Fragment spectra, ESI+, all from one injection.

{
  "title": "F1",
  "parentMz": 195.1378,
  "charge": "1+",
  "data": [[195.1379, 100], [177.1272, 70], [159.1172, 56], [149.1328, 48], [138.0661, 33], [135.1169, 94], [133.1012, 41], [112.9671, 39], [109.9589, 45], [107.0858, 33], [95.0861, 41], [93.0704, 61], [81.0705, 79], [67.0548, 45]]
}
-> The ion is C12H19O2+. (p = 1.00). Retention time: 572 s.

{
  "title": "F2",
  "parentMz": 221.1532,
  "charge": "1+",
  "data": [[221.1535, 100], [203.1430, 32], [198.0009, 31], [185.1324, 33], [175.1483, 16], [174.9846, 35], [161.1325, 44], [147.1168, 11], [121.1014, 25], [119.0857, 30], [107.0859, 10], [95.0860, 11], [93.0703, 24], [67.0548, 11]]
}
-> The ion is C14H21O2+. (p = 1.00). Retention time: 563 s.

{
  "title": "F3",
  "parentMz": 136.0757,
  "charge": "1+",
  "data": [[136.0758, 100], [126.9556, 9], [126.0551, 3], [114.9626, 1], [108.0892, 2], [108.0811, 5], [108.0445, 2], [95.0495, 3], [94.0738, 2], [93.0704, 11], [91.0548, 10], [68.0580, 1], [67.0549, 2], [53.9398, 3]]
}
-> The ion is C8H10NO+. (p = 0.94). Retention time: 578 s.

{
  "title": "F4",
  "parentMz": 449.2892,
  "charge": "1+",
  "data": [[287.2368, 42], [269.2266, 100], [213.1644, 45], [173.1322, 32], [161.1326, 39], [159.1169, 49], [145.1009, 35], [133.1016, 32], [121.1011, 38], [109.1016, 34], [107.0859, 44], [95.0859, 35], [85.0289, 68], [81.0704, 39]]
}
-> The ion is C26H41O6+. (p = 0.99). Retention time: 566 s.

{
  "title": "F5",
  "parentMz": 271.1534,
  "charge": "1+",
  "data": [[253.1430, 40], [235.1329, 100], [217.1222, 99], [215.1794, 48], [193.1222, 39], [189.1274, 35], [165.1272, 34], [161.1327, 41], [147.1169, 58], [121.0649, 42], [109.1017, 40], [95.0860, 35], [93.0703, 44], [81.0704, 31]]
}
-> The ion is C14H23O5+. (p = 0.99). Retention time: 600 s.

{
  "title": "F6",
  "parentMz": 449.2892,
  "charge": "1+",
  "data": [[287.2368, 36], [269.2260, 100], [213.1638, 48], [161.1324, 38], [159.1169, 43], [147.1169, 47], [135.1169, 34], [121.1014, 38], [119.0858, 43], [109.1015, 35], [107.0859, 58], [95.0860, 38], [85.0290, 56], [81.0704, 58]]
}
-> The ion is C26H41O6+. Likely class: Prenol lipids. (p = 1.00). Retention time: 587 s.

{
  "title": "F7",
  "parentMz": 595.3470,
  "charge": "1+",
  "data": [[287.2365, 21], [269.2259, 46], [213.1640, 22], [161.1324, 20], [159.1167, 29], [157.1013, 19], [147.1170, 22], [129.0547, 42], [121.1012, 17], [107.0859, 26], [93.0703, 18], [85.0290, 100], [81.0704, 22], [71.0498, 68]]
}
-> The ion is C32H51O10+. (p = 0.99). Retention time: 591 s.

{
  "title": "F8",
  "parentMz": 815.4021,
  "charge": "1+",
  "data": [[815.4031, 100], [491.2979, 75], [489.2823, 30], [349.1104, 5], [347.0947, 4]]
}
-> C38H64NaO17+; most likely C38H64O17 as [M+Na]+. No structure assigned. Likely class: Prenol lipids. (p = 0.98). Retention time: 589 s.

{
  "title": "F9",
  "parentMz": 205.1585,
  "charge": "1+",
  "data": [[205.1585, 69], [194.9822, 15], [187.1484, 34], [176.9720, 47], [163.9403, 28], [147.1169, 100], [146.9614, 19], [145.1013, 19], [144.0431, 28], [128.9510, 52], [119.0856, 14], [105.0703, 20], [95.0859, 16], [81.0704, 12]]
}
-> The ion is C14H21O+. (p = 1.00). Retention time: 575 s.

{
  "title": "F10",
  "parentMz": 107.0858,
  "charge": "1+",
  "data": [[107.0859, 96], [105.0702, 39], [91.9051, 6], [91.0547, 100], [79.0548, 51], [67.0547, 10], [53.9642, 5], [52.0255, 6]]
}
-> The ion is C8H11+. (p = 1.00). Retention time: 595 s.
Structure candidates for C8H12O [M+H-H2O]+, most likely first: 2,5-dimethylcyclohexa-2,4-dien-1-ol, CC1=CC=C(C)C(O)C1 7%; 1,5-dimethylcyclohexa-2,4-dien-1-ol, CC1=CC=CC(C)(O)C1 6%; 1,4-dimethylcyclohexa-2,4-dien-1-ol, CC1=CCC(C)(O)C=C1 5%; not listed 82%

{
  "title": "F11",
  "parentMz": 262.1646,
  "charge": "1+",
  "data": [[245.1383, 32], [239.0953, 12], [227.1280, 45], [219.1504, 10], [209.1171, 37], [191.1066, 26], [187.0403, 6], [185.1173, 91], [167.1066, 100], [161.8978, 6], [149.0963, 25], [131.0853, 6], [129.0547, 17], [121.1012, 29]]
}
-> The ion is C12H24NO5+. (p = 1.00). Retention time: 561 s.

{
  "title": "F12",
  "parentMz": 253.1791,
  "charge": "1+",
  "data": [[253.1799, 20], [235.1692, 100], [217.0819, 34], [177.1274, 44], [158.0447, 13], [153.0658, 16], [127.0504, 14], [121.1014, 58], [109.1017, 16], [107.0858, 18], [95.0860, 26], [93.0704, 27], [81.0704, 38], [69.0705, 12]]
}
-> The ion is C15H25O3+. (p = 1.00). Retention time: 553 s.

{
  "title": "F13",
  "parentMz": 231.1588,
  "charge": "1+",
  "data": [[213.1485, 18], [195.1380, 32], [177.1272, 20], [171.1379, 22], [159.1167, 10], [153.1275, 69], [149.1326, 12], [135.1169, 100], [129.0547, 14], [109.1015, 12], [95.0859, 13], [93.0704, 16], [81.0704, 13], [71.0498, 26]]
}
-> C12H23O4+; most likely C12H22O4 as [M+H]+. No structure assigned. (p = 0.98). Retention time: 573 s.

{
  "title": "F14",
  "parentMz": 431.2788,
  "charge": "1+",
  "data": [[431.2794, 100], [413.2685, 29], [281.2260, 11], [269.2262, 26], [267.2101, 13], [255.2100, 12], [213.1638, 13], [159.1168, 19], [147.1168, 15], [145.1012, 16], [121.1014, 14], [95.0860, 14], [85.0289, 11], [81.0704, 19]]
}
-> The ion is C26H39O5+. (p = 0.98). Retention time: 588 s.

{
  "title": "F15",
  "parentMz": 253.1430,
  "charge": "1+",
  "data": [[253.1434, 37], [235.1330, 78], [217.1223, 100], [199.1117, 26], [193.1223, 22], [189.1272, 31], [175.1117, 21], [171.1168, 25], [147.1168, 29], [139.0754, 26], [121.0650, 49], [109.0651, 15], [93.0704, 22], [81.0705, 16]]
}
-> The ion is C14H21O4+. (p = 1.00). Retention time: 600 s.

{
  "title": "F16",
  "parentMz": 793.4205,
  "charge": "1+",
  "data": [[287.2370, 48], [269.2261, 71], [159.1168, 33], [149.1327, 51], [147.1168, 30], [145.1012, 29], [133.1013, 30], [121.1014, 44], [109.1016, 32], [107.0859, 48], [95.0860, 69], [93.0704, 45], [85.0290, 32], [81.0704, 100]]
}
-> The ion is C38H65O17+. (p = 0.98). Retention time: 590 s.

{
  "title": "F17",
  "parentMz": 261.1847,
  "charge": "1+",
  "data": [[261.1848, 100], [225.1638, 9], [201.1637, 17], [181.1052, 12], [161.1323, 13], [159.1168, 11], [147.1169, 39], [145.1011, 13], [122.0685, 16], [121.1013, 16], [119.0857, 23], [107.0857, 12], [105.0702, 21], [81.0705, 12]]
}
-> The ion is C17H25O2+. (p = 1.00). Retention time: 573 s.

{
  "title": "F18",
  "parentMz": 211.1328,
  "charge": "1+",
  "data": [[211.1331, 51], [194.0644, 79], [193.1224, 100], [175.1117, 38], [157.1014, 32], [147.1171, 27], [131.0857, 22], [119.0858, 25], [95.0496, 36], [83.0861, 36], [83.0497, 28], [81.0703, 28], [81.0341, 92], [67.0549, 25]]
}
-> The ion is C12H19O3+. (p = 1.00). Retention time: 584 s.
Structure candidates for C12H18O3 [M+H]+, most likely first: 2-furan-octanoic acid, O=C(O)CCCCCCCc1ccco1 28%; not listed 72%

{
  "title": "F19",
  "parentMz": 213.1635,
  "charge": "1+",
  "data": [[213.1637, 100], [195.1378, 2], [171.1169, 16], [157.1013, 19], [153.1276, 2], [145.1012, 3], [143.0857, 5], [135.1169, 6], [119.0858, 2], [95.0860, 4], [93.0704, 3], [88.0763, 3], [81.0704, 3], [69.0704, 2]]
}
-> The ion is C16H21+. (p = 1.00). Retention time: 581 s.
Structure candidates for C16H22O [M+H-H2O]+, most likely first: 1,4a-dimethyl-2,3,4,9,10,10a-hexahydrophenanthren-1-ol, CC1(O)CCCC2(C)c3ccccc3CCC12 12%; 1,1,4a-trimethyl-3,4,9,9a-tetrahydro-2H-fluoren-9-ol, CC1(C)CCCC2(C)c3ccccc3C(O)C12 7%; 2,4a-dimethyl-1,3,4,9,10,10a-hexahydrophenanthren-2-ol, CC1(O)CCC2(C)c3ccccc3CCC2C1 5%; not listed 76%

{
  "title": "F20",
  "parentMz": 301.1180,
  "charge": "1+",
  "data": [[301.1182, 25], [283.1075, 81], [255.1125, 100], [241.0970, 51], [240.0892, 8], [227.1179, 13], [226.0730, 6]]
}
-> C16H17N2O4+; most likely C16H16N2O4 as [M+H]+. No structure assigned. (p = 0.85). Retention time: 584 s.
Structure candidates for C16H16N2O4 [M+H]+, most likely first: C=CC1=C(C)C(=CC2=C(C)C(=CCC(=O)O)C(=O)N2)NC1=O (in silico) 5%; C=CC1=C(C)C(=O)NC1=CC1=C(C)C(=CCC(=O)O)C(=O)N1 (in silico) 5%; not listed 90%

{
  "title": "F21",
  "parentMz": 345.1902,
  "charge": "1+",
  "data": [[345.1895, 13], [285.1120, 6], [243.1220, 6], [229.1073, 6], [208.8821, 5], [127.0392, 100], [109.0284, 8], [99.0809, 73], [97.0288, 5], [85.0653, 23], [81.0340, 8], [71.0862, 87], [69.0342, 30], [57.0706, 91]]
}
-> The ion is C17H29O7+. (p = 0.96). Retention time: 574 s.

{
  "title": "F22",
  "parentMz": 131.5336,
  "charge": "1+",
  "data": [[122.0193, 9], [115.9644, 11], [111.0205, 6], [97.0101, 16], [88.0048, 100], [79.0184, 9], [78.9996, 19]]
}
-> Not annotated. Retention time: 558 s.

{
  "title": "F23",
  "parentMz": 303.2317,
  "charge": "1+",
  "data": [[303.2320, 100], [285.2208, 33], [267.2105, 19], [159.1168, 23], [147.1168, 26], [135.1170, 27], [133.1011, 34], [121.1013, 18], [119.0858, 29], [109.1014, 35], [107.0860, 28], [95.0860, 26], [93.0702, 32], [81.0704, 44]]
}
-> The ion is C20H31O2+. (p = 1.00). Retention time: 591 s.

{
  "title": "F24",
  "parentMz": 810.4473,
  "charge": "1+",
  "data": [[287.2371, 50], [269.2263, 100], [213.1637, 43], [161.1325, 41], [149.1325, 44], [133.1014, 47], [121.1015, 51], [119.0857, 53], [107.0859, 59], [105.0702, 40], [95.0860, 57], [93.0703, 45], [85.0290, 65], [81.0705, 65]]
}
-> C38H64O17, [M+NH4]+, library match (level 2). SMILES CC1(C)C(OC2OC(CO)C(OC3OC(C)C(O)C(O)C3O)C(O)C2O)CCC2(C)C3CCC(C)(C(CO)OC4OC(CO)C(O)C(O)C4O)CC3=CCC12 Stereochemistry is not determined. Retention time: 589 s.

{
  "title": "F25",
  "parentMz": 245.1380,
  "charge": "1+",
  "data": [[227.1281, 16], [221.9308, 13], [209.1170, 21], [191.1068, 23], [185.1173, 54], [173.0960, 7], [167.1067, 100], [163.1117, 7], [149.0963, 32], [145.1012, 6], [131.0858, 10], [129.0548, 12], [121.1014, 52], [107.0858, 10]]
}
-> The ion is C12H21O5+. (p = 1.00). Retention time: 560 s.

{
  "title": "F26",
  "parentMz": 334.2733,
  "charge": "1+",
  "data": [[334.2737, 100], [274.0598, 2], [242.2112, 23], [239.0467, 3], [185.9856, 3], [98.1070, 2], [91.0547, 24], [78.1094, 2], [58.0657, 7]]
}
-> C21H36NO2+; most likely C21H36NO2 as [M]+. No structure assigned. (p = 0.97). Retention time: 564 s.
Structure candidates for C21H36NO2 [M]+, most likely first: C[N+](C)(CCCCCCCCCCCC(=O)O)Cc1ccccc1 (in silico) 20%; not listed 80%

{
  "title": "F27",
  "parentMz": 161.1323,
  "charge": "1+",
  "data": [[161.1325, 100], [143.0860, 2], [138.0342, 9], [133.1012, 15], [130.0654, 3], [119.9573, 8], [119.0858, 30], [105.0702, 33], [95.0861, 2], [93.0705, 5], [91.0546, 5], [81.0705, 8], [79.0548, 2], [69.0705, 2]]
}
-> The ion is C12H17+. (p = 1.00). Retention time: 594 s.
Structure candidates for C12H18O [M+H-H2O]+, most likely first: CC1(C)C2CC=C(C3(O)CC3)C1C2 6%; 2-ethenyl-6-ethylidenebicyclo[2.2.2]octan-2-ol, C=CC1(O)CC2CCC1C(=CC)C2 6%; not listed 88%

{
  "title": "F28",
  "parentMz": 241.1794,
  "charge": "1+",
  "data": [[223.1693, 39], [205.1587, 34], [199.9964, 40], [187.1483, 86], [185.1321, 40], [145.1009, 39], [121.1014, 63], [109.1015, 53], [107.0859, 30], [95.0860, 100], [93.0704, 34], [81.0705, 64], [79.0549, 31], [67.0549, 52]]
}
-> The ion is C14H25O3+. (p = 1.00). Retention time: 589 s.

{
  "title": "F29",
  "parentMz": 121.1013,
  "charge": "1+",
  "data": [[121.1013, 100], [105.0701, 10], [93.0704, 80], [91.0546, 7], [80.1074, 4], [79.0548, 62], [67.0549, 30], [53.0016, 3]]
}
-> The ion is C9H13+. (p = 1.00). Retention time: 561 s.

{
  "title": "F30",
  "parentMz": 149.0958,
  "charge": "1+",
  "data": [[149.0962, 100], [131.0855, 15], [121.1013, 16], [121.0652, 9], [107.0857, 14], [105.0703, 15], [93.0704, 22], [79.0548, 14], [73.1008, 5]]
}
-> The ion is C10H13O+. (p = 1.00). Retention time: 563 s.

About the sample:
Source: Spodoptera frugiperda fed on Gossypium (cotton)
MS platform: Q Exactive
Preparation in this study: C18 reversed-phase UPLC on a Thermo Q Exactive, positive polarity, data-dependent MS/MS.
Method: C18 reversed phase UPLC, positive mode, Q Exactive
Material: larval faeces
Title: Massive Cotton pos gutcontent faeces
